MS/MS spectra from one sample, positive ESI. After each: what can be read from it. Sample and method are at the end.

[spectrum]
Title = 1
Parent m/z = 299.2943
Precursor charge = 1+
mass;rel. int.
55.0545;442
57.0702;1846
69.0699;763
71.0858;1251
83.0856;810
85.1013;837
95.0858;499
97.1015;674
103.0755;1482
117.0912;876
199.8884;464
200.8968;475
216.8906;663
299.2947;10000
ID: Likely formula C19H38O2 ([M+H]+, ion C19H39O2+). Estimated probability 0.97. RT = 16.6 min Energy setting: 32.
Chance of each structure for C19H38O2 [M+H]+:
Methyl stearate, CCCCCCCCCCCCCCCCCC(=O)OC 34%
pristanate, CC(C)CCCC(C)CCCC(C)CCCC(C)C(=O)O 7%
not listed 59%

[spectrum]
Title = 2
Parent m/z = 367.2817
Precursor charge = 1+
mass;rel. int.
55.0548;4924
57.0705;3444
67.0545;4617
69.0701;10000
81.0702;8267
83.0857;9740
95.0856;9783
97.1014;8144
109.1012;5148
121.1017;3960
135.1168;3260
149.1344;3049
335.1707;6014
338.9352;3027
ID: The ion is C20H40NaO4+. This ion alone may not settle the call. Estimated probability 0.92. RT = 16.4 min Energy setting: 32.

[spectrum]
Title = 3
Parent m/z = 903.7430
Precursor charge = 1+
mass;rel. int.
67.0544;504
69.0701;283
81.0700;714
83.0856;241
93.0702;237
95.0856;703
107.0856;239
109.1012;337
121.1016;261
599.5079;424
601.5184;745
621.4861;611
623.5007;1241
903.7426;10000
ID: Likely formula C57H100O6 ([M+Na]+, ion C57H100NaO6+). Estimated probability 0.95. RT = 17.0 min Energy setting: 32.

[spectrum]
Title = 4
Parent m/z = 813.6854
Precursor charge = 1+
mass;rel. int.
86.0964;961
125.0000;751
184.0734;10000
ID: Lipid: SM 42:2;O2 (C47H93N2O6P, [M+H]+). RT = 16.8 min Energy setting: 32.

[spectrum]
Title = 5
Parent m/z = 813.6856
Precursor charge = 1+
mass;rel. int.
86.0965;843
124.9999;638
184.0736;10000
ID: sphingomyelin; SM 42:2;O2; C47H93N2O6P; [M+H]+. RT = 16.9 min Energy setting: 32.

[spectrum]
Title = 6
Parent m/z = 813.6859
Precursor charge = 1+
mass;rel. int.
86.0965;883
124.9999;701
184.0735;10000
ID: sphingomyelin; SM 42:2;O2; C47H93N2O6P; [M+H]+. Only the total of carbons and double bonds is known. RT = 16.3 min Energy setting: 32.

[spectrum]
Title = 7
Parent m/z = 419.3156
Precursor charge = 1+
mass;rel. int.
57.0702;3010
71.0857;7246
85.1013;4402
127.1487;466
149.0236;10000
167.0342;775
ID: Formula only (level 4): C26H42O4, [M+H]+. RT = 17.2 min Energy setting: 32.

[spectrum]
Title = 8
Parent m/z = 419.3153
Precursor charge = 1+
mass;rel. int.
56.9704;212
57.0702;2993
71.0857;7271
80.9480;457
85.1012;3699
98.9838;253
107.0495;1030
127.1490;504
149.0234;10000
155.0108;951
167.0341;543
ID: Best formula C26H42O4 as [M+H]+; not identified further. RT = 17.1 min Energy setting: 32.

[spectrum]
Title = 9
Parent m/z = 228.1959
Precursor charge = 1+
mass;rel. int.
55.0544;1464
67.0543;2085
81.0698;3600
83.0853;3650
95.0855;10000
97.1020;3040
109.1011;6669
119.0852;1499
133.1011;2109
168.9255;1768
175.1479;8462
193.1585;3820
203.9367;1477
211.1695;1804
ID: The ion is C13H26NO2+. Estimated probability 1.00. RT = 16.5 min Energy setting: 32.

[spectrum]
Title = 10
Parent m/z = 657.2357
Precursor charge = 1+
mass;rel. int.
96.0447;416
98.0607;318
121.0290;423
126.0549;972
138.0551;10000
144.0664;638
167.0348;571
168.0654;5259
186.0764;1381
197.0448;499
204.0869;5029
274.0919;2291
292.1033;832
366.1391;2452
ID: [M+H-H2O]+ of C25H42N2O19: 3'-SLN, CC(=O)NC1C(O)OC(CO)C(OC2OC(CO)C(O)C(OC3(C(=O)O)CC(O)C(NC(C)=O)C(C(O)C(O)CO)O3)C2O)C1O, or an isomer much like it. Estimated probability 1.00. RT = 17.1 min Energy setting: 32.
Chance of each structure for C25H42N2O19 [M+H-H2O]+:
Adgggg, CC(=O)NC1C(O)CC(OC2C(O)C(CO)OC(OC3C(O)C(CO)OC(O)C3NC(C)=O)C2O)(C(=O)O)OC1C(O)C(O)CO 10%
beta-Galp-(1->3)-[beta-Neup5Ac-(2->6)]-GalpNAc, CC(=O)NC1C(O)CC(OCC2OC(O)C(NC(C)=O)C(OC3OC(CO)C(O)C(O)C3O)C2O)(C(=O)O)OC1C(O)C(O)CO 9%
3'-SLN, CC(=O)NC1C(O)OC(CO)C(OC2OC(CO)C(O)C(OC3(C(=O)O)CC(O)C(NC(C)=O)C(C(O)C(O)CO)O3)C2O)C1O 8%
CC(=O)NC1C(O)OC(COC2(C(=O)O)CC(O)C(NC(C)=O)C(C(O)C(O)CO)O2)C(OC2OC(CO)C(O)C(O)C2O)C1O 7%
not listed 66%

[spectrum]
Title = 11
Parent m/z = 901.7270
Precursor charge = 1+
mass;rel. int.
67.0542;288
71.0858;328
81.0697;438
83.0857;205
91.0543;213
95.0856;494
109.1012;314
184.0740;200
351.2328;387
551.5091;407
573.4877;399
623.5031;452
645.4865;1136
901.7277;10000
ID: Likely formula C57H98O6 ([M+Na]+, ion C57H98NaO6+). Estimated probability 0.95. RT = 17.1 min Energy setting: 32.

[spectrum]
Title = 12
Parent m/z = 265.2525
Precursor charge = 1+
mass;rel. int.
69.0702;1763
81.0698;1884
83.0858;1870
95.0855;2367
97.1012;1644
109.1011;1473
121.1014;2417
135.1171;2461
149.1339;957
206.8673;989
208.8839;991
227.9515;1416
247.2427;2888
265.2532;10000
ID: The ion is C18H33O+. Likely class: Fatty Acyls. Estimated probability 1.00. RT = 16.3 min Energy setting: 32.

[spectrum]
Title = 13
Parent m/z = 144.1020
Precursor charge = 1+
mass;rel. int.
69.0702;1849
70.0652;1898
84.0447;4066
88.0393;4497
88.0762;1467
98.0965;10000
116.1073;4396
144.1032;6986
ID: The ion is C7H14NO2+. Estimated probability 1.00. RT = 16.7 min Energy setting: 32.

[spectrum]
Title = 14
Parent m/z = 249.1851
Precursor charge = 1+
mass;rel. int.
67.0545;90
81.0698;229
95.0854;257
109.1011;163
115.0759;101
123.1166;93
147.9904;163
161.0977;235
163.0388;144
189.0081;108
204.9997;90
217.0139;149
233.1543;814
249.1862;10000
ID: The ion is C16H25O2+. Estimated probability 0.94. RT = 17.0 min Energy setting: 32.

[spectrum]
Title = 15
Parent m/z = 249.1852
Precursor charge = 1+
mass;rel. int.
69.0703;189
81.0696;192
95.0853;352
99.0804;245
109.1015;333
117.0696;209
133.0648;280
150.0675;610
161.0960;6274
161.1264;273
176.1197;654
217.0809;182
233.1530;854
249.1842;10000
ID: The ion is C16H25O2+. Estimated probability 0.97. RT = 16.5 min Energy setting: 32.

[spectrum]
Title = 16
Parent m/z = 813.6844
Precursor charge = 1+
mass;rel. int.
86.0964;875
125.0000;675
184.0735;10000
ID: [M+H]+ of SM 42:2;O2, C47H93N2O6P. Estimated probability 0.99. RT = 16.7 min Energy setting: 32.

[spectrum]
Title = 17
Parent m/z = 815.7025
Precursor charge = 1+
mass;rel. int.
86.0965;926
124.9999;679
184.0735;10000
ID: Lipid: SM 42:1;O2 (C47H95N2O6P, [M+H]+). RT = 17.2 min Energy setting: 32.

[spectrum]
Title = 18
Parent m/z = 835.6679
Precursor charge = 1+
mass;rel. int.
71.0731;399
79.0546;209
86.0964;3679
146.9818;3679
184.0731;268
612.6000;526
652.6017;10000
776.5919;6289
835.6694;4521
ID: [M+Na]+ of SM 42:2;O2, C47H93N2O6P. Estimated probability 0.96. RT = 16.4 min Energy setting: 32.

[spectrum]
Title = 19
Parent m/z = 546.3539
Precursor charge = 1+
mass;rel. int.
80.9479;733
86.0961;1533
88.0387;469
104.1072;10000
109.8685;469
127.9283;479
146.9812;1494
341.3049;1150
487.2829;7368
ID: [M+Na]+ of LPC 18:0, C26H54NO7P; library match, given at the level the spectrum supports. Branching and the place of the chain on the backbone are not determined. RT = 16.3 min Energy setting: 32.

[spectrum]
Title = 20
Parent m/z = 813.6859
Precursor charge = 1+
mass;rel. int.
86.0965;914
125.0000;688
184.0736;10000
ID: [M+H]+ of SM 42:2;O2, C47H93N2O6P (rule-based lipid annotation). RT = 16.4 min Energy setting: 32.

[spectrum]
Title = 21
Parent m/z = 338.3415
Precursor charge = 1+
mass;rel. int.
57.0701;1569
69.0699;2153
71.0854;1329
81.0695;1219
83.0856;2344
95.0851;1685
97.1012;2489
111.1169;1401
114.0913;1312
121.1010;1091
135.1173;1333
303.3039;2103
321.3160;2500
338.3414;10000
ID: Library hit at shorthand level: FA 22:1 amide | C22H43NO | [M+H]+. RT = 17.1 min Energy setting: 32.

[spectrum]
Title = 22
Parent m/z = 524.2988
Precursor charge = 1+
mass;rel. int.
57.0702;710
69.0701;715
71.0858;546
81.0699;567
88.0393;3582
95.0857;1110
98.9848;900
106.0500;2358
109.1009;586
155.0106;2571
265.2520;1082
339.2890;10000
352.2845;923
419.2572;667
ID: C24H46NO9P, [M+H]+: LPS 18:1 or an isomer (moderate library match). RT = 17.2 min Energy setting: 32.

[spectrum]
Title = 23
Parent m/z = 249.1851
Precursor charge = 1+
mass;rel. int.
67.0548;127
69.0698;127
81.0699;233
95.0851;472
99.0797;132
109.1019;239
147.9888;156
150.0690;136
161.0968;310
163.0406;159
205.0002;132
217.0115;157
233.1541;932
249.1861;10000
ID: The ion is C16H25O2+. Estimated probability 0.94. RT = 16.8 min Energy setting: 32.

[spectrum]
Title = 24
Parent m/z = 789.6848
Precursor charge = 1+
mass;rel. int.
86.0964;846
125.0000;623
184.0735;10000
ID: Likely formula C45H93N2O6P ([M+H]+, ion C45H94N2O6P+). Estimated probability 0.97. RT = 17.1 min Energy setting: 32.

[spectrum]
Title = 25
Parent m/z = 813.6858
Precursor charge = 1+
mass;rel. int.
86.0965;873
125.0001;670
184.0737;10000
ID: Level 3: SM 42:2;O2 | C47H93N2O6P | [M+H]+. Only the total of carbons and double bonds is known. RT = 16.6 min Energy setting: 32.

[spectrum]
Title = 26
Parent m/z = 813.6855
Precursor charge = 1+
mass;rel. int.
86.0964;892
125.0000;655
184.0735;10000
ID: [M+H]+ of SM 42:2;O2, C47H93N2O6P (rule-based lipid annotation). Sum composition; the individual chains are not resolved. RT = 16.5 min Energy setting: 32.

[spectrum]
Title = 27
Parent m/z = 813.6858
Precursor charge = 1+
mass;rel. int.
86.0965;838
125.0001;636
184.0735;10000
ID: Fragments are those of a sphingomyelin. Mass fits SM 42:2;O2, C47H93N2O6P, as [M+H]+. Sum composition; the individual chains are not resolved. RT = 17.0 min Energy setting: 32.

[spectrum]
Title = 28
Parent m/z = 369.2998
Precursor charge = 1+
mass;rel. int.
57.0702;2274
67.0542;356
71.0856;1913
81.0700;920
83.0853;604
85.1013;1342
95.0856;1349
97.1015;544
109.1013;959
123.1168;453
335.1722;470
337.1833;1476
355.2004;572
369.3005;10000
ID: The ion is C22H41O4+. Estimated probability 0.97. RT = 16.6 min Energy setting: 32.

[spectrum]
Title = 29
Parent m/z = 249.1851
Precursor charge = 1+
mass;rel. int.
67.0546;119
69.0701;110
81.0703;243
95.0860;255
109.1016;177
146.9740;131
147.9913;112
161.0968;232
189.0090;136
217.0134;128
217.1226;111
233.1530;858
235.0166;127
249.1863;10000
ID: The ion is C16H25O2+. Estimated probability 0.94. RT = 16.9 min Energy setting: 32.

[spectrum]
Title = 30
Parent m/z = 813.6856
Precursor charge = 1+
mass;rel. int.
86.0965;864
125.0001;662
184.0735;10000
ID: SM 42:2;O2, C47H93N2O6P, [M+H]+; sphingomyelin by its class-specific fragments. RT = 16.6 min Energy setting: 32.

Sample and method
Organism or sample type: Homo sapiens
MS platform: Thermo Q Exactive HF-X Orbitrap
Clinical group: low semen quality
Birth outcome: Live birth
Material: seminal plasma
Sample: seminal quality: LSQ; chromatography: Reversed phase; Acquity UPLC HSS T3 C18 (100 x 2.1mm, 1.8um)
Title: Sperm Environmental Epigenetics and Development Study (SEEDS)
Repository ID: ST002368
